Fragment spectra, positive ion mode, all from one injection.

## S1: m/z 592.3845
mz 592.386 intensity 100 C33H54NO8+ (precursor), mz 140.107 intensity 90 C8H14NO+, mz 184.073 intensity 43 C9H12O4+•, mz 104.107 intensity 25 C5H14NO+, mz 122.096 intensity 14 C8H12N+, mz 574.377 intensity 9 C33H52NO7+ (loss of H2O), mz 86.097 intensity 8 C5H12N+, mz 81.071 intensity 7 C6H9+,
mz 133.102 intensity 7, mz 557.243 intensity 6, mz 83.050 intensity 5 C5H7O+, mz 109.066 intensity 5 C7H9O+, mz 95.050 intensity 5 C6H7O+, mz 105.070 intensity 5 C8H9+, mz 125.000 intensity 5, mz 173.097 intensity 5 C12H13O+,
mz 123.081 intensity 5 C8H11O+, mz 131.086 intensity 5 C10H11+, mz 107.087 intensity 4 C8H11+, mz 119.086 intensity 4 C9H11+, mz 93.071 intensity 4 C7H9+, mz 532.367 intensity 4, mz 121.102 intensity 4, mz 159.117 intensity 4 C12H15+,
mz 95.086 intensity 4 C7H11+, mz 109.102 intensity 4 C8H13+, mz 97.066 intensity 4 C6H9O+, mz 84.082 intensity 4 C5H10N+
Annotation: Formula only (level 4): ion C33H54NO8+; adduct uncertain. RT 421 s.

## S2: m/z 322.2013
mz 322.202 intensity 100 C18H28NO4+ (precursor), mz 304.191 intensity 30 C18H26NO3+ (loss of H2O), mz 121.065 intensity 17 C8H9O+, mz 305.139 intensity 12, mz 287.164 intensity 11 C18H23O3+ (loss of H2O + NH3), mz 124.076 intensity 10 C7H10NO+, mz 305.175 intensity 10 C18H25O4+ (loss of NH3), mz 220.133 intensity 7 C13H18NO2+,
mz 287.128 intensity 5, mz 286.181 intensity 5 C18H24NO2+ (loss of 2 H2O), mz 259.133 intensity 5 C16H19O3+ (loss of C2H9NO), mz 138.091 intensity 4 C8H12NO+, mz 304.161 intensity 4, mz 107.086 intensity 4 C8H11+, mz 109.065 intensity 3 C7H9O+, mz 121.101 intensity 3,
mz 119.086 intensity 3 C9H11+, mz 133.101 intensity 3, mz 276.165 intensity 3, mz 81.071 intensity 3 C6H9+, mz 93.070 intensity 3 C7H9+, mz 258.156 intensity 3, mz 245.153 intensity 3, mz 192.138 intensity 3 C12H18NO+,
mz 161.095 intensity 3, mz 159.117 intensity 3 C12H15+, mz 123.081 intensity 3 C8H11O+, mz 269.154 intensity 3 C18H21O2+ (loss of 2 H2O + NH3)
Annotation: The ion is C18H28NO4+. Estimated probability 1.00. RT 424 s.

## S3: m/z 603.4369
mz 603.437 intensity 100 C35H59N2O6+ (precursor), mz 585.427 intensity 36 C35H57N2O5+ (loss of H2O), mz 264.232 intensity 23 C17H30NO+, mz 246.222 intensity 16 C17H28N+, mz 567.415 intensity 10, mz 140.107 intensity 3 C8H14NO+, mz 133.101 intensity 3, mz 526.392 intensity 3 C33H52NO4+ (loss of C2H7NO2),
mz 508.380 intensity 3 C33H50NO3+ (loss of C2H9NO3), mz 153.115 intensity 2, mz 81.070 intensity 2 C6H9+, mz 96.081 intensity 2 C6H10N+, mz 166.123 intensity 2 C10H16NO+, mz 105.071 intensity 2 C8H9+, mz 107.086 intensity 2 C8H11+, mz 119.086 intensity 2 C9H11+,
mz 95.050 intensity 2 C6H7O+, mz 315.134 intensity 2 C17H19N2O4+, mz 121.102 intensity 1, mz 145.102 intensity 1, mz 93.070 intensity 1, mz 124.113 intensity 1, mz 159.117 intensity 1, mz 79.055 intensity 1,
mz 171.117 intensity 1, mz 95.086 intensity 1, mz 131.086 intensity 1, mz 149.096 intensity 1
Annotation: The ion is C35H59N2O6+. Estimated probability 0.98. RT 423 s.

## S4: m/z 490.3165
mz 490.317 intensity 100 C28H44NO6+ (precursor), mz 110.097 intensity 90 C7H12N+, mz 472.306 intensity 39 C28H42NO5+ (loss of H2O), mz 416.316 intensity 10, mz 93.070 intensity 5 C7H9+, mz 81.071 intensity 3, mz 462.321 intensity 3, mz 82.066 intensity 2,
mz 454.296 intensity 2, mz 150.128 intensity 2, mz 91.055 intensity 2, mz 81.034 intensity 2, mz 109.065 intensity 2
Annotation: The ion is C28H44NO6+. Estimated probability 1.00. RT 424 s.

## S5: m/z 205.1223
mz 149.060 intensity 100 C9H9O2+ (loss of C4H8), mz 205.122 intensity 80 C13H17O2+ (precursor), mz 107.050 intensity 20 C7H7O+ (loss of C6H10O), mz 187.112 intensity 18 C13H15O+ (loss of H2O), mz 147.081 intensity 11 C10H11O+ (loss of C3H6O), mz 145.101 intensity 10, mz 159.117 intensity 10 C12H15+ (loss of CH2O2), mz 137.096 intensity 8 C9H13O+ (loss of C4H4O),
mz 163.112 intensity 7 C11H15O+ (loss of C2H2O), mz 119.086 intensity 6 C9H11+ (loss of C4H6O2), mz 121.065 intensity 5 C8H9O+ (loss of C5H8O), mz 95.086 intensity 5 C7H11+, mz 81.034 intensity 4 C5H5O+, mz 131.086 intensity 4 C10H11+ (loss of C3H6O2), mz 145.065 intensity 4 C10H9O+ (loss of C3H8O), mz 121.101 intensity 4,
mz 93.071 intensity 4, mz 105.070 intensity 4, mz 79.055 intensity 4, mz 135.117 intensity 3, mz 159.080 intensity 3, mz 107.086 intensity 3, mz 117.070 intensity 3, mz 109.065 intensity 3,
mz 177.128 intensity 3, mz 149.133 intensity 3, mz 109.101 intensity 3, mz 135.081 intensity 3
Annotation: The ion is C13H17O2+. Estimated probability 1.00. RT 428 s.

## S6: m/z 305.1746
mz 305.175 intensity 100 C18H25O4+ (precursor), mz 287.164 intensity 55 C18H23O3+ (loss of H2O), mz 145.101 intensity 47, mz 151.076 intensity 33 C9H11O2+, mz 245.154 intensity 30 C16H21O2+ (loss of C2H4O2), mz 165.091 intensity 29 C10H13O2+, mz 85.065 intensity 28 C5H9O+, mz 207.138 intensity 28 C13H19O2+ (loss of C5H6O2),
mz 259.170 intensity 26 C17H23O2+ (loss of CH2O2), mz 157.101 intensity 23 C12H13+, mz 269.154 intensity 23 C18H21O2+ (loss of 2 H2O), mz 263.165 intensity 23 C16H23O3+ (loss of C2H2O), mz 241.159 intensity 22 C17H21O+ (loss of CH2O2 + H2O), mz 287.128 intensity 22, mz 161.096 intensity 22 C11H13O+, mz 247.133 intensity 21 C15H19O3+ (loss of C3H6O),
mz 171.117 intensity 21 C13H15+, mz 259.134 intensity 20 C16H19O3+ (loss of C2H6O), mz 85.029 intensity 20 C4H5O2+, mz 189.128 intensity 19 C13H17O+, mz 185.133 intensity 19 C14H17+, mz 245.117 intensity 19, mz 227.143 intensity 18 C16H19O+ (loss of C2H6O3), mz 199.112 intensity 18 C14H15O+,
mz 203.106 intensity 17 C13H15O2+, mz 201.127 intensity 17 C14H17O+, mz 187.112 intensity 17 C13H15O+, mz 231.101 intensity 17 C14H15O3+ (loss of C4H10O)
Annotation: The ion is C18H25O4+. Estimated probability 1.00. RT 429 s.

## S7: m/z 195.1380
mz 121.101 intensity 100, mz 195.139 intensity 70 C12H19O2+ (precursor), mz 119.086 intensity 54 C9H11+ (loss of C3H8O2), mz 93.070 intensity 53 C7H9+, mz 177.127 intensity 52 C12H17O+ (loss of H2O), mz 135.117 intensity 49 C10H15+ (loss of C2H4O2), mz 107.086 intensity 45 C8H11+ (loss of C4H8O2), mz 105.070 intensity 41 C8H9+ (loss of C4H10O2),
mz 123.081 intensity 38 C8H11O+ (loss of C4H8O), mz 135.080 intensity 37 C9H11O+ (loss of C3H8O), mz 159.117 intensity 34 C12H15+ (loss of 2 H2O), mz 149.096 intensity 30 C10H13O+ (loss of C2H6O), mz 79.055 intensity 29 C6H7+, mz 95.086 intensity 28 C7H11+, mz 111.081 intensity 22 C7H11O+ (loss of C5H8O), mz 109.065 intensity 19 C7H9O+ (loss of C5H10O),
mz 137.096 intensity 18 C9H13O+ (loss of C3H6O), mz 97.065 intensity 18 C6H9O+ (loss of C6H10O), mz 91.055 intensity 18 C7H7+, mz 131.086 intensity 18 C10H11+ (loss of C2H8O2), mz 75.045 intensity 18 C3H7O2+, mz 81.071 intensity 18 C6H9+, mz 149.133 intensity 17 C11H17+ (loss of CH2O2), mz 117.070 intensity 17 C9H9+ (loss of C3H10O2),
mz 177.091 intensity 13, mz 121.065 intensity 13 C8H9O+ (loss of C4H10O), mz 95.050 intensity 12 C6H7O+, mz 85.065 intensity 12 C5H9O+
Annotation: The ion is C12H19O2+. Estimated probability 1.00. RT 439 s.

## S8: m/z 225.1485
mz 109.102 intensity 100 C8H13+, mz 165.091 intensity 67 C10H13O2+ (loss of C3H8O), mz 149.096 intensity 29 C10H13O+ (loss of C3H8O2), mz 225.148 intensity 29 C13H21O3+ (precursor), mz 147.117 intensity 20 C11H15+ (loss of C2H6O3), mz 121.101 intensity 19, mz 207.138 intensity 18 C13H19O2+ (loss of H2O), mz 107.086 intensity 15 C8H11+,
mz 189.127 intensity 14 C13H17O+ (loss of 2 H2O), mz 165.128 intensity 11 C11H17O+ (loss of C2H4O2), mz 95.086 intensity 9 C7H11+, mz 119.086 intensity 8 C9H11+, mz 85.065 intensity 8 C5H9O+, mz 131.086 intensity 7 C10H11+ (loss of C3H10O3), mz 161.133 intensity 7 C12H17+ (loss of CH2O2 + H2O), mz 137.096 intensity 7 C9H13O+ (loss of C4H8O2),
mz 81.071 intensity 7 C6H9+, mz 105.070 intensity 6 C8H9+, mz 167.107 intensity 6 C10H15O2+ (loss of C3H6O), mz 113.060 intensity 6 C6H9O2+, mz 93.070 intensity 6 C7H9+, mz 99.045 intensity 6 C5H7O2+, mz 123.081 intensity 5 C8H11O+, mz 145.101 intensity 5,
mz 123.117 intensity 5, mz 171.117 intensity 4 C13H15+ (loss of 3 H2O), mz 127.112 intensity 4 C8H15O+ (loss of C5H6O2), mz 109.065 intensity 4 C7H9O+
Annotation: Level 3: related to the [M+H]+ ion of 7-methylidene-10-oxo-4-propan-2-ylundec-5-enoic acid, C=C(C=CC(CCC(=O)O)C(C)C)CCC(C)=O, with -C2H4 (-28.0313 Da). Ion C13H21O3+, neutral C13H20O3. Treat the relationship as a lead only. RT 425 s.

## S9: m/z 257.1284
mz 257.129 intensity 100 C15H17N2O2+ (precursor), mz 229.134 intensity 78 C14H17N2O+ (loss of CO), mz 229.099 intensity 25 C13H13N2O2+ (loss of C2H4), mz 212.107 intensity 17 C14H14NO+ (loss of CH3NO), mz 228.089 intensity 15 C13H12N2O2+•, mz 242.105 intensity 14 C14H14N2O2+•, mz 201.139 intensity 12 C13H17N2+ (loss of C2O2), mz 200.094 intensity 6,
mz 184.112 intensity 5 C13H14N+ (loss of C2H3NO2), mz 213.066 intensity 5 C12H9N2O2+ (loss of C3H8), mz 187.087 intensity 5 C11H11N2O+ (loss of C4H6O), mz 214.110 intensity 5, mz 197.083 intensity 5, mz 240.102 intensity 4 C15H14NO2+ (loss of NH3), mz 227.081 intensity 4 C13H11N2O2+ (loss of C2H6), mz 241.097 intensity 4 C14H13N2O2+ (loss of CH4),
mz 186.114 intensity 3, mz 201.103 intensity 3, mz 214.125 intensity 3, mz 213.101 intensity 3, mz 211.087 intensity 2, mz 184.076 intensity 2, mz 160.076 intensity 2, mz 169.088 intensity 2,
mz 119.086 intensity 2, mz 120.045 intensity 2, mz 133.101 intensity 2, mz 179.107 intensity 2
Annotation: The ion is C15H17N2O2+. Estimated probability 1.00. RT 435 s.

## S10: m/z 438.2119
mz 375.180 intensity 100 C21H27O6+ (loss of CH5NO2), mz 403.172 intensity 70, mz 421.186 intensity 52 C22H29O8+ (loss of NH3), mz 357.170 intensity 44 C21H25O5+ (loss of CH7NO3), mz 385.161 intensity 41, mz 333.170 intensity 31 C19H25O5+, mz 315.160 intensity 26 C19H23O4+, mz 438.212 intensity 26 C22H32NO8+ (precursor),
mz 361.165 intensity 23 C20H25O6+ (loss of C2H7NO2), mz 403.214 intensity 23, mz 343.155 intensity 21 C20H23O5+ (loss of C2H9NO3), mz 297.149 intensity 21 C19H21O3+, mz 339.159 intensity 20, mz 385.210 intensity 20 C19H31NO7+•, mz 339.197 intensity 17, mz 311.165 intensity 17 C20H23O3+,
mz 329.175 intensity 17 C20H25O4+, mz 255.138 intensity 16 C17H19O2+, mz 269.154 intensity 15 C18H21O2+, mz 121.102 intensity 15, mz 357.208 intensity 15, mz 133.101 intensity 15, mz 119.086 intensity 15 C9H11+, mz 93.070 intensity 15 C7H9+,
mz 105.070 intensity 15 C8H9+, mz 325.144 intensity 14 C20H21O4+, mz 109.065 intensity 14 C7H9O+, mz 107.086 intensity 14 C8H11+
Annotation: Likely formula C22H28O8 ([M+NH4]+, ion C22H32NO8+). Estimated probability 0.96. RT 419 s.

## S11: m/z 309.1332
mz 231.102 intensity 100 C14H15O3+ (loss of C2H6O3), mz 197.081 intensity 62 C10H13O4+, mz 291.124 intensity 61 C16H19O5+ (loss of H2O), mz 263.129 intensity 57 C15H19O4+ (loss of CH2O2), mz 121.065 intensity 57 C8H9O+, mz 199.075 intensity 51 C13H11O2+, mz 217.086 intensity 51 C13H13O3+ (loss of C3H8O3), mz 195.102 intensity 46 C11H15O3+,
mz 259.097 intensity 44 C15H15O4+ (loss of CH6O2), mz 189.091 intensity 29 C12H13O2+, mz 203.107 intensity 29 C13H15O2+, mz 247.096 intensity 24 C14H15O4+ (loss of C2H6O2), mz 214.159 intensity 24, mz 309.134 intensity 23 C16H21O6+ (precursor), mz 151.075 intensity 22 C9H11O2+, mz 273.113 intensity 22 C16H17O4+ (loss of 2 H2O),
mz 227.070 intensity 21 C14H11O3+ (loss of C2H10O3), mz 249.112 intensity 20, mz 300.215 intensity 20, mz 93.070 intensity 19 C7H9+, mz 277.108 intensity 19 C15H17O5+ (loss of CH4O), mz 241.086 intensity 18 C15H13O3+ (loss of CH8O3), mz 217.121 intensity 18, mz 245.117 intensity 17 C15H17O3+ (loss of CH2O2 + H2O),
mz 171.080 intensity 17, mz 291.160 intensity 17, mz 235.133 intensity 16 C14H19O3+ (loss of C2H2O3), mz 143.085 intensity 16 C11H11+
Annotation: Likely formula C16H20O6 ([M+H]+, ion C16H21O6+). Estimated probability 0.91. RT 438 s.

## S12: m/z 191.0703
mz 191.070 intensity 100 C11H11O3+ (precursor), mz 149.060 intensity 22 C9H9O2+ (loss of C2H2O), mz 173.096 intensity 12, mz 163.075 intensity 6 C10H11O2+ (loss of CO), mz 121.065 intensity 5 C8H9O+ (loss of C3H2O2), mz 148.052 intensity 4 C9H8O2+•, mz 145.101 intensity 4, mz 131.086 intensity 3,
mz 135.081 intensity 3 C9H11O+ (loss of C2O2), mz 105.070 intensity 2 C8H9+ (loss of C3H2O3), mz 149.096 intensity 2, mz 173.132 intensity 2, mz 93.070 intensity 2 C7H9+ (loss of C4H2O3), mz 123.044 intensity 2 C7H7O2+ (loss of C4H4O), mz 91.055 intensity 1 C7H7+, mz 107.050 intensity 1 C7H7O+ (loss of C4H4O2),
mz 117.070 intensity 1 C9H9+ (loss of C2H2O3), mz 133.101 intensity 1, mz 95.050 intensity 1 C6H7O+ (loss of C5H4O2), mz 107.086 intensity 1 C8H11+ (loss of C3O3), mz 85.029 intensity 1 C4H5O2+, mz 119.086 intensity 1 C9H11+ (loss of C2O3), mz 163.112 intensity 1, mz 145.065 intensity 1 C10H9O+ (loss of CH2O2),
mz 121.101 intensity 1, mz 79.055 intensity 1 C6H7+, mz 147.117 intensity 1, mz 103.055 intensity 1
Annotation: The ion is C11H11O3+. Estimated probability 1.00. RT 441 s.

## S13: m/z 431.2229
mz 114.092 intensity 100 C6H12NO+, mz 145.134 intensity 85 C7H17N2O+, mz 431.226 intensity 55 C26H28FN4O+ (precursor), mz 86.097 intensity 23 C5H12N+, mz 131.118 intensity 22 C6H15N2O+, mz 413.212 intensity 15, mz 131.086 intensity 6 C10H11+, mz 128.107 intensity 6 C7H14NO+,
mz 165.047 intensity 5 C8H6FN2O+, mz 155.085 intensity 4 C12H11+, mz 157.101 intensity 4 C12H13+, mz 105.070 intensity 4, mz 129.070 intensity 4, mz 169.101 intensity 4, mz 93.070 intensity 4, mz 197.132 intensity 4,
mz 143.086 intensity 4, mz 91.055 intensity 4, mz 79.055 intensity 3, mz 191.061 intensity 3, mz 183.117 intensity 3, mz 107.086 intensity 3, mz 145.102 intensity 3, mz 119.086 intensity 3,
mz 81.070 intensity 3, mz 139.031 intensity 3, mz 95.086 intensity 2, mz 167.061 intensity 2
Annotation: Ion C26H28FN4O+; neutral C26H27FN4O, RDBE 15; structure open. RT 432 s.

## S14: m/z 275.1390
mz 258.113 intensity 100 C15H16NO3+ (loss of NH3), mz 138.055 intensity 46 C7H8NO2+, mz 229.134 intensity 31 C14H17N2O+ (loss of CH2O2), mz 275.140 intensity 27 C15H19N2O3+ (precursor), mz 138.091 intensity 26 C8H12NO+, mz 230.118 intensity 22 C14H16NO2+ (loss of CH3NO), mz 247.181 intensity 11, mz 202.086 intensity 10 C12H12NO2+ (loss of C3H7NO),
mz 164.071 intensity 8 C9H10NO2+, mz 202.123 intensity 7 C13H16NO+ (loss of C2H3NO2), mz 257.128 intensity 6, mz 122.060 intensity 4, mz 188.107 intensity 4, mz 190.086 intensity 3, mz 212.107 intensity 3, mz 95.050 intensity 3,
mz 230.141 intensity 3, mz 136.076 intensity 3, mz 215.143 intensity 2, mz 110.060 intensity 2, mz 174.092 intensity 2, mz 173.096 intensity 2
Annotation: Likely formula C15H18N2O3 ([M+H]+, ion C15H19N2O3+). Estimated probability 0.83. RT 435 s.

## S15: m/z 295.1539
mz 177.091 intensity 100 C11H13O2+, mz 237.112 intensity 98, mz 97.065 intensity 94 C6H9O+, mz 295.154 intensity 84 C16H23O5+ (precursor), mz 203.107 intensity 80 C13H15O2+ (loss of C3H8O3), mz 217.122 intensity 71 C14H17O2+ (loss of C2H6O3), mz 277.144 intensity 69 C16H21O4+ (loss of H2O), mz 221.117 intensity 66 C13H17O3+ (loss of C3H6O2),
mz 155.106 intensity 61 C9H15O2+, mz 231.138 intensity 61 C15H19O2+ (loss of CH2O2 + H2O), mz 107.086 intensity 60 C8H11+, mz 235.133 intensity 58 C14H19O3+ (loss of C2H4O2), mz 249.148 intensity 58, mz 153.091 intensity 56 C9H13O2+, mz 175.112 intensity 50 C12H15O+, mz 193.086 intensity 48 C11H13O3+,
mz 189.128 intensity 47 C13H17O+, mz 205.086 intensity 46 C12H13O3+ (loss of C4H10O2), mz 93.070 intensity 45 C7H9+, mz 95.086 intensity 45 C7H11+, mz 145.101 intensity 43, mz 119.086 intensity 43 C9H11+, mz 133.101 intensity 40, mz 171.117 intensity 39 C13H15+,
mz 161.096 intensity 39 C11H13O+, mz 105.070 intensity 39 C8H9+, mz 131.086 intensity 36 C10H11+, mz 147.117 intensity 36 C11H15+
Annotation: The ion is C16H23O5+. Estimated probability 0.99. RT 436 s.

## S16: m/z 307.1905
mz 151.075 intensity 100 C9H11O2+, mz 207.138 intensity 39 C13H19O2+, mz 307.190 intensity 30 C18H27O4+ (precursor), mz 189.127 intensity 28 C13H17O+, mz 123.081 intensity 15 C8H11O+, mz 289.180 intensity 10, mz 231.138 intensity 9 C15H19O2+ (loss of C3H8O2), mz 109.065 intensity 9 C7H9O+,
mz 249.149 intensity 9 C15H21O3+ (loss of C3H6O), mz 289.143 intensity 8, mz 243.138 intensity 8 C16H19O2+ (loss of C2H8O2), mz 187.112 intensity 7 C13H15O+, mz 145.101 intensity 7, mz 288.697 intensity 7, mz 288.195 intensity 6, mz 261.149 intensity 6 C16H21O3+ (loss of C2H6O),
mz 119.086 intensity 6 C9H11+, mz 271.169 intensity 6 C18H23O2+ (loss of 2 H2O), mz 229.123 intensity 6 C15H17O2+ (loss of C3H10O2), mz 173.096 intensity 6 C12H13O+, mz 133.101 intensity 6, mz 159.117 intensity 5 C12H15+, mz 121.101 intensity 5, mz 201.127 intensity 5 C14H17O+,
mz 247.133 intensity 5, mz 233.117 intensity 5, mz 171.117 intensity 5 C13H15+, mz 81.070 intensity 5 C6H9+
Annotation: The ion is C18H27O4+. Estimated probability 1.00. RT 425 s.

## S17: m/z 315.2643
mz 212.201 intensity 100 C13H26NO+, mz 283.108 intensity 11, mz 297.149 intensity 7, mz 255.112 intensity 7, mz 269.154 intensity 6, mz 81.070 intensity 5 C6H9+, mz 95.086 intensity 5 C7H11+, mz 239.118 intensity 5,
mz 241.097 intensity 5, mz 107.086 intensity 4 C8H11+, mz 297.185 intensity 4, mz 109.065 intensity 4 C7H9O+, mz 119.086 intensity 4 C9H11+, mz 255.139 intensity 4, mz 199.111 intensity 4, mz 135.081 intensity 4,
mz 159.117 intensity 4, mz 157.101 intensity 4, mz 173.096 intensity 4, mz 93.070 intensity 4, mz 145.101 intensity 3, mz 171.117 intensity 3, mz 159.081 intensity 3, mz 133.101 intensity 3,
mz 161.096 intensity 3, mz 105.070 intensity 3, mz 259.132 intensity 3, mz 241.123 intensity 3
Annotation: The ion is C17H35N2O3+. Estimated probability 0.99. RT 429 s.
Possible structures for C17H34N2O3 [M+H]+ (probability): 0.30 2-[3-(decanoylamino)propyl-dimethylazaniumyl]acetate, CCCCCCCCCC(=O)NCCC[N+](C)(C)CC(=O)[O-]; 0.70 none of these

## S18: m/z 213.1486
mz 119.086 intensity 100 C9H11+ (loss of C3H10O3), mz 177.127 intensity 75 C12H17O+ (loss of 2 H2O), mz 195.138 intensity 61 C12H19O2+ (loss of H2O), mz 135.117 intensity 58 C10H15+ (loss of C2H6O3), mz 159.117 intensity 40 C12H15+ (loss of 3 H2O), mz 111.081 intensity 34 C7H11O+, mz 137.096 intensity 32 C9H13O+ (loss of C3H8O2), mz 95.050 intensity 29 C6H7O+,
mz 133.101 intensity 29, mz 97.065 intensity 27 C6H9O+, mz 91.055 intensity 26 C7H7+, mz 149.133 intensity 23 C11H17+ (loss of CH2O2 + H2O), mz 93.070 intensity 22 C7H9+, mz 117.070 intensity 13 C9H9+ (loss of C3H12O3), mz 81.071 intensity 13 C6H9+, mz 107.086 intensity 11 C8H11+,
mz 153.127 intensity 11 C10H17O+ (loss of C2H4O2), mz 131.086 intensity 9 C10H11+ (loss of C2H10O3), mz 79.055 intensity 9 C6H7+, mz 95.086 intensity 6 C7H11+, mz 85.065 intensity 6 C5H9O+, mz 213.148 intensity 5 C12H21O3+ (precursor), mz 135.081 intensity 5 C9H11O+ (loss of C3H10O2), mz 149.096 intensity 4,
mz 105.070 intensity 4, mz 109.102 intensity 4, mz 121.101 intensity 4, mz 83.086 intensity 3
Annotation: Likely formula C12H20O3 ([M+H]+, ion C12H21O3+). Estimated probability 0.88. RT 427 s.

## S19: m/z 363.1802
mz 363.181 intensity 100 C20H27O6+ (precursor), mz 345.170 intensity 81 C20H25O5+ (loss of H2O), mz 299.165 intensity 72 C19H23O3+ (loss of CH2O2 + H2O), mz 327.159 intensity 64 C20H23O4+ (loss of 2 H2O), mz 317.175 intensity 54 C19H25O4+ (loss of CH2O2), mz 281.154 intensity 41 C19H21O2+ (loss of CH6O4), mz 257.153 intensity 40 C17H21O2+, mz 285.149 intensity 39 C18H21O3+ (loss of C2H6O3),
mz 303.160 intensity 36 C18H23O4+ (loss of C2H4O2), mz 271.170 intensity 36 C18H23O2+ (loss of C2H4O4), mz 81.071 intensity 35 C6H9+, mz 93.070 intensity 34 C7H9+, mz 107.086 intensity 33 C8H11+, mz 239.144 intensity 33 C17H19O+, mz 171.117 intensity 32 C13H15+, mz 109.065 intensity 30 C7H9O+,
mz 133.101 intensity 29, mz 119.086 intensity 29 C9H11+, mz 253.159 intensity 28 C18H21O+, mz 243.138 intensity 27, mz 187.112 intensity 27 C13H15O+, mz 211.148 intensity 27 C16H19+, mz 229.122 intensity 26 C15H17O2+, mz 157.101 intensity 26 C12H13+,
mz 161.096 intensity 26 C11H13O+, mz 105.070 intensity 25 C8H9+, mz 95.086 intensity 25 C7H11+, mz 199.111 intensity 25
Annotation: The ion is C20H27O6+. Estimated probability 1.00. RT 419 s.

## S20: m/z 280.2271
mz 81.071 intensity 100 C6H9+, mz 203.180 intensity 99 C15H23+ (loss of C2H7NO2), mz 84.081 intensity 76 C5H10N+, mz 147.117 intensity 66 C11H15+, mz 95.086 intensity 66 C7H11+, mz 126.092 intensity 63 C7H12NO+, mz 107.086 intensity 63 C8H11+, mz 109.102 intensity 60 C8H13+,
mz 280.228 intensity 58 C17H30NO2+ (precursor), mz 121.101 intensity 54, mz 123.117 intensity 47 C9H15+, mz 119.086 intensity 42 C9H11+, mz 135.117 intensity 42 C10H15+, mz 133.101 intensity 40, mz 105.070 intensity 35 C8H9+, mz 221.190 intensity 33 C15H25O+ (loss of C2H5NO),
mz 93.070 intensity 31 C7H9+, mz 161.133 intensity 25 C12H17+, mz 149.133 intensity 23 C11H17+, mz 163.148 intensity 20 C12H19+, mz 262.217 intensity 19 C17H28NO+ (loss of H2O), mz 263.129 intensity 18, mz 139.112 intensity 14 C9H15O+, mz 153.127 intensity 14 C10H17O+,
mz 79.055 intensity 14 C6H7+, mz 245.118 intensity 13, mz 165.128 intensity 13 C11H17O+, mz 140.107 intensity 12 C8H14NO+
Annotation: The ion is C17H30NO2+. Class: Prenol lipids. Estimated probability 0.95. RT 428 s.

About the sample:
Source given for the study: environmental samples
Mass spectrometer: Q Exactive
Preparation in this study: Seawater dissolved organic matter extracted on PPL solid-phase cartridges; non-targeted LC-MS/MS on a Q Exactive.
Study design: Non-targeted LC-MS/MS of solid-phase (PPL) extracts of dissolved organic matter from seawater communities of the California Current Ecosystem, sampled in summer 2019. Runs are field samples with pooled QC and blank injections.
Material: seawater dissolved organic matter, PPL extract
Extract: PPL solid-phase extraction
Setting: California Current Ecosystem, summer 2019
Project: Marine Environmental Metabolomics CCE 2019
